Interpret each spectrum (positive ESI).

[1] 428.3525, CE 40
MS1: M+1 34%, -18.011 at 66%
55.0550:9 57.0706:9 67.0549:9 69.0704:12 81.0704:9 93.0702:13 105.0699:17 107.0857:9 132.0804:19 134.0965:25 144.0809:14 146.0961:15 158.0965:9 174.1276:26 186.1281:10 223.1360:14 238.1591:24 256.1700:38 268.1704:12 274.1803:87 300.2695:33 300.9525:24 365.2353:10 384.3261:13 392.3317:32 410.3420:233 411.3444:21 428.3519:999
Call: Fragment formulas: 410.3420 C28H44NO+, 300.2695 C21H34N+, 274.1803 C17H24NO2+, 256.1700 C17H22NO+. Ion formula probably C28H46NO2+. Observed at 6.5 min.

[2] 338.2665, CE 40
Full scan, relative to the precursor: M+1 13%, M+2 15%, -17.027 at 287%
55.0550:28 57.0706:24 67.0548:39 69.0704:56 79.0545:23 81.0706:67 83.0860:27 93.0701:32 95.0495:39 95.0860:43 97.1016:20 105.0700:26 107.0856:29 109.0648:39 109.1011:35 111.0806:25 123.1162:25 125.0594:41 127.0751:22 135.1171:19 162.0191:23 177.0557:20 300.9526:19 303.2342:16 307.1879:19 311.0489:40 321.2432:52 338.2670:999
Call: The ion is C18H37NNaO3+. Another ion of the same compound would help confirm this. Observed at 6.5 min.

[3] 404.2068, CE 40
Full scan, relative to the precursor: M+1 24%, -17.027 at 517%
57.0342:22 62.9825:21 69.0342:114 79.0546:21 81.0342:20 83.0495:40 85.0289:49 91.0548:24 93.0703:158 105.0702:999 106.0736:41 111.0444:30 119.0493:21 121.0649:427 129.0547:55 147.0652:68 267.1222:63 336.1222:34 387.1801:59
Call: Fragment formulas: 387.1801 C22H27O6+, 147.0652 C6H11O4+, 121.0649 C8H9O+, 105.0702 C8H9+, 93.0703 C7H9+, 69.0342 C4H5O+. C22H30NO6+; most likely C22H26O6 as [M+NH4]+. No structure assigned. Observed at 6.5 min.
Candidates for C22H26O6 [M+NH4]+, with the chance of each: Cc1ccc(C2OC3COC(c4ccc(C)cc4)OC3C(C(O)CO)O2)cc1: 47%; Cc1ccc(C2OCC(C(O)C(O)C3COC(c4ccc(C)cc4)O3)O2)cc1: 9%; Cc1ccccc1C1OC2COC(c3ccccc3C)OC2C(C(O)CO)O1: 4%; Cc1ccc(C2OCC(C3OC(c4ccc(C)cc4)OC3C(O)CO)O2)cc1: 3%; none of these: 37%

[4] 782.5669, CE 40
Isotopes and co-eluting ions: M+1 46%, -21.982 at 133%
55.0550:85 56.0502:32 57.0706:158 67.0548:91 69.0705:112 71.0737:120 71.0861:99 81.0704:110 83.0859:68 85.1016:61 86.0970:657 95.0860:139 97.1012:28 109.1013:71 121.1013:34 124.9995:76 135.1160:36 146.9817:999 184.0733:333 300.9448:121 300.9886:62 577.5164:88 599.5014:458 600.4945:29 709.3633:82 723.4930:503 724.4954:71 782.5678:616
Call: Ion formula probably C42H82NNaO8P+. Likely class: Glycerophospholipids. Observed at 6.5 min.

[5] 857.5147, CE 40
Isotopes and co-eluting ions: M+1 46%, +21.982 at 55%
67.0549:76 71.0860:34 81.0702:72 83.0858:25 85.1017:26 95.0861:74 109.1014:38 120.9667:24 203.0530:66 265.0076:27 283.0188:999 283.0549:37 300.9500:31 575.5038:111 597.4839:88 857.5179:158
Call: C43H79NaO13P+; most likely C43H79O13P as [M+Na]+. No structure assigned. Likely class: Glycerophospholipids. Observed at 6.5 min.

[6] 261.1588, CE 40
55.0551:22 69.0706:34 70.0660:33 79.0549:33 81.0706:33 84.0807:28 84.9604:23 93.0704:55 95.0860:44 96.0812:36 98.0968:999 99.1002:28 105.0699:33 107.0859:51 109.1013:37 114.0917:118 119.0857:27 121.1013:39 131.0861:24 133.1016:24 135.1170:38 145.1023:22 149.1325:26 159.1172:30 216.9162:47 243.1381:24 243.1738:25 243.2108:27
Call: Assigned ions: 114.0917 C6H12NO+, 98.0968 C6H12N+. C15H21N2O2+; most likely C15H20N2O2 as [M+H]+. No structure assigned. Observed at 6.6 min.

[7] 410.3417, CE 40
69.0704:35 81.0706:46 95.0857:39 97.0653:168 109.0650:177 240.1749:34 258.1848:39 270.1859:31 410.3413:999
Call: C28H44NO+; most likely C28H43NO as [M+H]+. No structure assigned. Likely class: Steroids and steroid derivatives. Observed at 6.6 min.
Candidates for C28H43NO [M+H]+, with the chance of each: CC(=CN1CCCCC1C)C1CCC2C3CCC4=CC(=O)CCC4(C)C3CCC12C: 20%; CC1CCC2(C)C(C)C3C(CC4C5CCC6=CC(=O)CCC6(C)C5CCC43C)N2C1 (in silico): 9%; CC(CCCCCC#N)CC1CC2=CC(=O)CCC2(C)C2CCC3(C)CCCC3C12: 7%; C=C(CCC(C)C1CCN=C2C3=C(CCC21C)C1(C)CCC(=O)CC1CC3)C(C)C: 6%; none of these: 58%

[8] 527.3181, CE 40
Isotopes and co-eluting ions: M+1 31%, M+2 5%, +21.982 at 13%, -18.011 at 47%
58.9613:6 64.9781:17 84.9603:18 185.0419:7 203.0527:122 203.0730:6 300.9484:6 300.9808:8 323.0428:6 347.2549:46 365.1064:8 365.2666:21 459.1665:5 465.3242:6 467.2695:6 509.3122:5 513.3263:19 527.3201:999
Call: Fragment formulas: 365.2666 C20H38NaO4+, 203.0527 C6H12NaO6+, 185.0419 C6H10NaO5+. C26H48NaO9+; most likely C26H48O9 as [M+Na]+. No structure assigned. Observed at 6.6 min.

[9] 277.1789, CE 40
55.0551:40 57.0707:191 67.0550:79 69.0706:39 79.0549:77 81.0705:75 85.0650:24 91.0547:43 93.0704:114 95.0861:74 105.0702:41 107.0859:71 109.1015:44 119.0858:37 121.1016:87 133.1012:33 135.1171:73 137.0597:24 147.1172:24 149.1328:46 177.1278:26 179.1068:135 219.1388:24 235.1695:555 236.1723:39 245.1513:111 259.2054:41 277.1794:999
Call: The ion is C17H25O3+. Observed at 6.6 min.

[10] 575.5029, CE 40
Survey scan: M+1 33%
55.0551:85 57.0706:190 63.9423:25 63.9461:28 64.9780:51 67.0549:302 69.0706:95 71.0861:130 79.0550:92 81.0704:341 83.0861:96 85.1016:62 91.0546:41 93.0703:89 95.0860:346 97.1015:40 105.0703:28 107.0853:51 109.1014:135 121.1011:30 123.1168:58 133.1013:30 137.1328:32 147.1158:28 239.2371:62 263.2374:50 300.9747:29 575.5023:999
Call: C37H67O4+; most likely C37H68O5 as [M+H-H2O]+. No structure assigned. Likely class: Glycerolipids. Observed at 6.6 min.

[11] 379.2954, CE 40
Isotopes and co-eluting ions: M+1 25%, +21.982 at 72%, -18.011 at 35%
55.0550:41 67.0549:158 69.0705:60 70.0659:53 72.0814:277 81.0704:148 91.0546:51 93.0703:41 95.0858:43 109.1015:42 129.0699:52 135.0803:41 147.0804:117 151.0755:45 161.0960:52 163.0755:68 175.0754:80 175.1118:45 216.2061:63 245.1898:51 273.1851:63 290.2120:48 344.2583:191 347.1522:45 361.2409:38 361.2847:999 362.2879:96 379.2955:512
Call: Peaks explained: 361.2847 C22H37N2O2+, 344.2583 C22H34NO2+, 147.0804 C10H11O+, 81.0704 C6H9+, 72.0814 C4H10N+, 67.0549 C5H7+. Ion formula probably C22H39N2O3+. Observed at 6.6 min.

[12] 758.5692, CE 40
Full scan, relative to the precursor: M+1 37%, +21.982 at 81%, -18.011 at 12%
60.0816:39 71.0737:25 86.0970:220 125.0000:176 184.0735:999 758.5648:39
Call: [M+H]+ of PC 34:2, C42H80NO8P (rule-based lipid annotation). Sum composition; the individual chains are not resolved. Observed at 6.6 min.

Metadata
Species: Triticum aestivum
Instrument: Thermo Q Exactive HF-X Orbitrap
Sample metadata: method: positive polarity, C18; strain: Zhoumai 22; material: grain; extract: 80% methanol; chromatography: Reversed phase; Thermo Hypersil GOLD C18 (100 x 2.1mm, 1.9um); cultivar: ZM22
Dataset: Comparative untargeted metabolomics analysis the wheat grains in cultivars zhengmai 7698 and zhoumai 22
